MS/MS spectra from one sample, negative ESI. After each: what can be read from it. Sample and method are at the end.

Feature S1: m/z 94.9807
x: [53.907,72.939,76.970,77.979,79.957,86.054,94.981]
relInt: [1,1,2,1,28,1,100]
Ion CH3O3S-, likely [M-H]- of CH4O3S; structure open. Class: Organic sulfonic acids and derivatives. It comes off at 0.8 min.
Candidates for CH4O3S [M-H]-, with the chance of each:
- Methanesulfonic acid, CS(=O)(=O)O, p=0.50
- methanesulfinoperoxoic acid, CS(=O)OO, p=0.07
- C=S(=O)(O)O, p=0.05
- none of these, p=0.38
Fragment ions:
- 94.981 CH3O3S- precursor
- 76.970 CHO2S- (H2O lost)

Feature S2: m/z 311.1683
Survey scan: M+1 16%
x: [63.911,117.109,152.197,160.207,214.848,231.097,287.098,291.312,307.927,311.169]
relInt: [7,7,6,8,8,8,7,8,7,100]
No annotation. It comes off at 1.3 min.

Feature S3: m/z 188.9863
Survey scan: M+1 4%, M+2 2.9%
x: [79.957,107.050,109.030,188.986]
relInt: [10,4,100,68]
Ion C6H5O5S-, likely [M-H]- of C6H6O5S; structure open. It comes off at 2.2 min.
Candidates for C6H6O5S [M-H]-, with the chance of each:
- Pyrocatechol sulfate, O=S(=O)(O)Oc1ccccc1O, p=0.21
- Quinol sulfate, O=S(=O)(O)Oc1ccc(O)cc1, p=0.05
- none of these, p=0.74
Fragment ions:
- 188.986 C6H5O5S- precursor
- 109.030 C6H5O2- (SO3 lost)

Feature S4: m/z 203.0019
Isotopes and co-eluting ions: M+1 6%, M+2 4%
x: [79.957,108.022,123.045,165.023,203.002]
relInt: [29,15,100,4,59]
Ion C7H7O5S-, likely [M-H]- of C7H8O5S; structure open. Class: Organic sulfuric acids and derivatives. It comes off at 2.3 min.
Candidates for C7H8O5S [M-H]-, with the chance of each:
- 2-Methoxyphenol sulfate, COc1ccccc1OS(=O)(=O)O, p=0.26
- 3-Methoxyphenol sulfate, COc1cccc(OS(=O)(=O)O)c1, p=0.07
- none of these, p=0.67
Fragment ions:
- 203.002 C7H7O5S- precursor
- 123.045 C7H7O2- (SO3 lost)
- 108.022 C6H4O2-•

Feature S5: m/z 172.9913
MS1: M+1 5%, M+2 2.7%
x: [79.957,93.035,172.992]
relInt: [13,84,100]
C6H6O4S, seen as [M-H]-; assigned to Phenylsulfate, O=S(=O)(O)Oc1ccccc1. Class: Organic sulfuric acids and derivatives. It comes off at 2.3 min.
Candidates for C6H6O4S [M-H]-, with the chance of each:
- Phenylsulfate, O=S(=O)(O)Oc1ccccc1, p=0.91
- none of these, p=0.09
Fragment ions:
- 172.992 C6H5O4S- precursor
- 93.035 C6H5O- (*Oc1ccccc1)

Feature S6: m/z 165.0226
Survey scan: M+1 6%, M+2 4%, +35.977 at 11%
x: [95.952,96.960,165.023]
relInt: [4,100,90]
Ion C5H9O4S-, likely [M-H]- of C5H10O4S; structure open. Class: Organic sulfuric acids and derivatives. It comes off at 2.6 min.
Candidates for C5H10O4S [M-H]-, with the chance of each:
- [(3-methylbut-2-en-1-yl)oxy]sulfonic acid, CC(C)=CCOS(=O)(=O)O, p=0.16
- pent-2-enyl hydrogen sulfate, CCC=CCOS(=O)(=O)O (in silico), p=0.03
- none of these, p=0.81
Fragment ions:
- 165.023 C5H9O4S- precursor
- 96.960 HO4S- (C5H8 lost)

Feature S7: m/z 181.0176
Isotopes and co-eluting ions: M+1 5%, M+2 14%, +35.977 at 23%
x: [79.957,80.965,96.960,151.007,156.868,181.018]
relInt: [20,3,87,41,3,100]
Ion C5H9O5S-, likely [M-H]- of C5H10O5S; structure open. Class: Organic sulfuric acids and derivatives. It comes off at 2.6 min.
Candidates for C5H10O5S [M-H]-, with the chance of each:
- CC1(COS(=O)(=O)O)COC1 (in silico), p=0.11
- (5-methyl-2,2-dioxo-1,3,2-dioxathian-5-yl)methanol, CC1(CO)COS(=O)(=O)OC1, p=0.07
- none of these, p=0.82
Fragment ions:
- 181.018 C5H9O5S- precursor
- 151.007 C4H7O4S- (CH2O lost)
- 96.960 HO4S- (C5H8O lost)

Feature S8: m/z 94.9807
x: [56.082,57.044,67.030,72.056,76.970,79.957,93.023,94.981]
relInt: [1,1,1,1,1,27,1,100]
Ion CH3O3S-, likely [M-H]- of CH4O3S; structure open. It comes off at 2.7 min.
Candidates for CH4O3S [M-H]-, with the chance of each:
- Methanesulfonic acid, CS(=O)(=O)O, p=0.23
- O=[SH](O)=CO, p=0.03
- none of these, p=0.74
Fragment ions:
- 94.981 CH3O3S- precursor
- 76.970 CHO2S- (H2O lost)

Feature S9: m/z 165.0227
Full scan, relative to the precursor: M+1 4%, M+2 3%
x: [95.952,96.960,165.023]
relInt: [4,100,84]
Ion C5H9O4S-, likely [M-H]- of C5H10O4S; structure open. Class: Organic sulfuric acids and derivatives. It comes off at 2.7 min.
Candidates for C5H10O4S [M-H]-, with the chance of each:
- [(3-methylbut-2-en-1-yl)oxy]sulfonic acid, CC(C)=CCOS(=O)(=O)O, p=0.08
- pent-2-enyl hydrogen sulfate, CCC=CCOS(=O)(=O)O (in silico), p=0.03
- none of these, p=0.89
Fragment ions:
- 165.023 C5H9O4S- precursor
- 96.960 HO4S- (C5H8 lost)

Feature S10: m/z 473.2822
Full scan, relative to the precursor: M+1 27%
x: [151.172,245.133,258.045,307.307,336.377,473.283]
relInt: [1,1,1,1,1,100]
Unknown. It comes off at 2.7 min.

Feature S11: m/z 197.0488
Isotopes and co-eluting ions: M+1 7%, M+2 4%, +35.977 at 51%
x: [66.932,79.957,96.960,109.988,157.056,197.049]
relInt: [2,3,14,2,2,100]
Ion C6H13O5S-, likely [M-H]- of C6H14O5S; structure open. Class: Organic sulfuric acids and derivatives. It comes off at 2.7 min.
Candidates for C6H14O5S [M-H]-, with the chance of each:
- 2-Butoxyethyl hydrogensulphate, CCCCOCCOS(=O)(=O)O, p=0.25
- none of these, p=0.75
Fragment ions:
- 197.049 C6H13O5S- precursor
- 96.960 HO4S-

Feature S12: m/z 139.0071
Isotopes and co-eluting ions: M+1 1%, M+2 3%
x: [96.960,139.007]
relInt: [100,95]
Ion C3H7O4S-, likely [M-H]- of C3H8O4S; structure open. Class: Organic sulfuric acids and derivatives. It comes off at 2.8 min.
Candidates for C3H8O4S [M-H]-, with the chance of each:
- propan-2-yl hydrogen sulfate, CC(C)OS(=O)(=O)O, p=0.26
- propyl hydrogen sulfate, CCCOS(=O)(=O)O, p=0.19
- none of these, p=0.55
Fragment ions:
- 139.007 C3H7O4S- precursor
- 96.960 HO4S- (C3H6 lost)

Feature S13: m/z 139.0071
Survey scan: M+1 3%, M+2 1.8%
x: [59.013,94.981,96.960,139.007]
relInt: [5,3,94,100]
Ion C3H7O4S-, likely [M-H]- of C3H8O4S; structure open. Class: Organic sulfuric acids and derivatives. It comes off at 2.9 min.
Candidates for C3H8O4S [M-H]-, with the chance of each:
- propyl hydrogen sulfate, CCCOS(=O)(=O)O, p=0.12
- propan-2-yl hydrogen sulfate, CC(C)OS(=O)(=O)O, p=0.11
- none of these, p=0.77
Fragment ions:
- 139.007 C3H7O4S- precursor
- 96.960 HO4S- (C3H6 lost)
- 59.013 C2H3O2- (CH4O2S lost)

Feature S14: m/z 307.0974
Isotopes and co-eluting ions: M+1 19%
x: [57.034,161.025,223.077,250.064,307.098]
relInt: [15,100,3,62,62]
Ion formula C19H15O4-; adduct and structure open. Class: Coumarins and derivatives. It comes off at 3.0 min.
Fragment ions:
- 307.098 C19H15O4- precursor
- 250.064 C16H10O3-•
- 161.025 C9H5O3-
- 57.034 C3H5O-

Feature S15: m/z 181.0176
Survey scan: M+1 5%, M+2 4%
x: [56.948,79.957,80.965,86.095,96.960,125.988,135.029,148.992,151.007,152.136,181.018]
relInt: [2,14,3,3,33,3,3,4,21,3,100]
Ion C5H9O5S-, likely [M-H]- of C5H10O5S; structure open. Class: Organic sulfuric acids and derivatives. It comes off at 3.0 min.
Candidates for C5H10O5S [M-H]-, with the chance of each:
- CC1(COS(=O)(=O)O)COC1 (in silico), p=0.11
- (5-methyl-2,2-dioxo-1,3,2-dioxathian-5-yl)methanol, CC1(CO)COS(=O)(=O)OC1, p=0.07
- none of these, p=0.82
Fragment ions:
- 181.018 C5H9O5S- precursor
- 151.007 C4H7O4S- (CH2O lost)
- 148.992 C4H5O4S- (CH4O lost)
- 135.029 C4H7O5- (CH2S lost)
- 96.960 HO4S- (C5H8O lost)
- 80.965 HO3S-

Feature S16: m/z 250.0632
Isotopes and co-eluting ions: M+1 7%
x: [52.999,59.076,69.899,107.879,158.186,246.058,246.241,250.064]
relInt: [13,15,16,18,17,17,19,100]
No confident match or formula. It comes off at 3.1 min.

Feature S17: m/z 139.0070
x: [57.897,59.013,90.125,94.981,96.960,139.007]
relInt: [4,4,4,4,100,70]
Ion C3H7O4S-, likely [M-H]- of C3H8O4S; structure open. Class: Organic sulfuric acids and derivatives. It comes off at 3.2 min.
Candidates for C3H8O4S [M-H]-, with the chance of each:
- propyl hydrogen sulfate, CCCOS(=O)(=O)O, p=0.12
- propan-2-yl hydrogen sulfate, CC(C)OS(=O)(=O)O, p=0.11
- none of these, p=0.77
Fragment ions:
- 139.007 C3H7O4S- precursor
- 96.960 HO4S- (C3H6 lost)
- 94.981 CH3O3S- (C2H4O lost)
- 59.013 C2H3O2- (CH4O2S lost)

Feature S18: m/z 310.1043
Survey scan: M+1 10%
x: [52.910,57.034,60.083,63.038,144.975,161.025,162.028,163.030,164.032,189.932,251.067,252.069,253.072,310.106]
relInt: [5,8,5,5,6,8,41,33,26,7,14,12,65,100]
C13H16N3O6- fits the precursor and fragments; [M-H]- of C13H17N3O6. Structure not assigned. It comes off at 3.2 min.
Fragment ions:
- 310.106 C13H16N3O6- precursor
- 253.072 C12H13O6- (CH3N3 lost)
- 251.067 C11H11N2O5- (C2H5NO lost)
- 161.025 C9H5O3-
- 60.083 C3H10N-
- 57.034 C3H5O-

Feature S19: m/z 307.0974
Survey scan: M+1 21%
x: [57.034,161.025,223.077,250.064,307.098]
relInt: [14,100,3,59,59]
Ion formula C19H15O4-; adduct and structure open. Class: Coumarins and derivatives. It comes off at 3.3 min.
Fragment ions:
- 307.098 C19H15O4- precursor
- 250.064 C16H10O3-•
- 161.025 C9H5O3-
- 57.034 C3H5O-

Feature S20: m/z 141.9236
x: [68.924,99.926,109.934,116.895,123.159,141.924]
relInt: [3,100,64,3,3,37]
Not annotated. It comes off at 3.3 min.

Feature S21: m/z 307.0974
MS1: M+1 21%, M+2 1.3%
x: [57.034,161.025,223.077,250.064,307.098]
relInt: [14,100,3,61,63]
Ion C19H15O4-, likely [M-H]- of C19H16O4; structure open. Class: Coumarins and derivatives. It comes off at 3.4 min.
Fragment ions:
- 307.098 C19H15O4- precursor
- 250.064 C16H10O3-•
- 161.025 C9H5O3-
- 57.034 C3H5O-

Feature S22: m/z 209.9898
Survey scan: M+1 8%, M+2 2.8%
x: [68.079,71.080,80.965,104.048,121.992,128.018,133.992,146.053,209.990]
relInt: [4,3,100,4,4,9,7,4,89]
Ion C5H8NO4S2-, likely [M-H]- of C5H9NO4S2; structure open. It comes off at 3.5 min.
Fragment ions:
- 209.990 C5H8NO4S2- precursor
- 133.992 C3H4NO3S- (C2H4OS lost)
- 128.018 C5H6NOS- (H2O3S lost)
- 80.965 HO3S-

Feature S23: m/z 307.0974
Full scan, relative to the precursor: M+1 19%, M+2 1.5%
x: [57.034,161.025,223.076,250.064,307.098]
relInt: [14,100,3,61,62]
Ion C19H15O4-, likely [M-H]- of C19H16O4; structure open. Class: Coumarins and derivatives. It comes off at 3.5 min.
Fragment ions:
- 307.098 C19H15O4- precursor
- 250.064 C16H10O3-•
- 161.025 C9H5O3-
- 57.034 C3H5O-

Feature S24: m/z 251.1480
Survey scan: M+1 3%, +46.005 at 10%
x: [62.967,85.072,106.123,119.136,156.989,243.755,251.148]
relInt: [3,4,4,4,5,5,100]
Unassigned. It comes off at 3.5 min.

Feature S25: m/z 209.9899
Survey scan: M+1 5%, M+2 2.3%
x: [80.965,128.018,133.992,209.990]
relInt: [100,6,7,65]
Ion C5H8NO4S2-, likely [M-H]- of C5H9NO4S2; structure open. It comes off at 3.6 min.
Fragment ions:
- 209.990 C5H8NO4S2- precursor
- 133.992 C3H4NO3S- (C2H4OS lost)
- 128.018 C5H6NOS- (H2O3S lost)
- 80.965 HO3S-

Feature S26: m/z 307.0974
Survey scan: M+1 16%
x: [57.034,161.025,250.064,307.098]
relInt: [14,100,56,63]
Ion C19H15O4-, likely [M-H]- of C19H16O4; structure open. Class: Coumarins and derivatives. It comes off at 3.6 min.
Fragment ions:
- 307.098 C19H15O4- precursor
- 250.064 C16H10O3-•
- 161.025 C9H5O3-
- 57.034 C3H5O-

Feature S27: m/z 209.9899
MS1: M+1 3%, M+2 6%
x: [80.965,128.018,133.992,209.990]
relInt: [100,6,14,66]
Ion C5H8NO4S2-, likely [M-H]- of C5H9NO4S2; structure open. It comes off at 3.7 min.
Fragment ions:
- 209.990 C5H8NO4S2- precursor
- 133.992 C3H4NO3S- (C2H4OS lost)
- 128.018 C5H6NOS- (H2O3S lost)
- 80.965 HO3S-

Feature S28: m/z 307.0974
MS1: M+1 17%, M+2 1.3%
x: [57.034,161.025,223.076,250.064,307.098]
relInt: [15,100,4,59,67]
Ion C19H15O4-, likely [M-H]- of C19H16O4; structure open. Class: Coumarins and derivatives. It comes off at 3.8 min.
Fragment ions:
- 307.098 C19H15O4- precursor
- 250.064 C16H10O3-•
- 161.025 C9H5O3-
- 57.034 C3H5O-

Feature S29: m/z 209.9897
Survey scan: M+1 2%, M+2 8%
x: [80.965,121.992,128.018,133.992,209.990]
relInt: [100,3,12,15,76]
Ion C5H8NO4S2-, likely [M-H]- of C5H9NO4S2; structure open. It comes off at 3.8 min.
Fragment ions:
- 209.990 C5H8NO4S2- precursor
- 133.992 C3H4NO3S- (C2H4OS lost)
- 128.018 C5H6NOS- (H2O3S lost)
- 80.965 HO3S-

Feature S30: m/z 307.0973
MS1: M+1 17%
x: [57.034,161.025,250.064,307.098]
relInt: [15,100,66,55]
Ion C19H15O4-, likely [M-H]- of C19H16O4; structure open. Class: Coumarins and derivatives. It comes off at 3.9 min.
Fragment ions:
- 307.098 C19H15O4- precursor
- 250.064 C16H10O3-•
- 161.025 C9H5O3-
- 57.034 C3H5O-

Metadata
Sample origin: Mus musculus
Mass spectrometer: Thermo Exactive Plus Orbitrap
Preparation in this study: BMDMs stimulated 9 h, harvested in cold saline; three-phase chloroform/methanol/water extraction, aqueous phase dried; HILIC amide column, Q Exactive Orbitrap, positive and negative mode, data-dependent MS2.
Study design: Mouse bone marrow-derived macrophages were stimulated with LPS, cystine starvation, or both to study a lytic cell death driven by innate immune signaling and metabolic disruption. Polar metabolites were profiled by untargeted HILIC LC-MS in positive and negative modes.
Method: HILIC, negative mode
Treatment: cystine starvation plus LPS
Time: 9 h
Material: bone marrow-derived macrophages
Genotype: wild type
Study: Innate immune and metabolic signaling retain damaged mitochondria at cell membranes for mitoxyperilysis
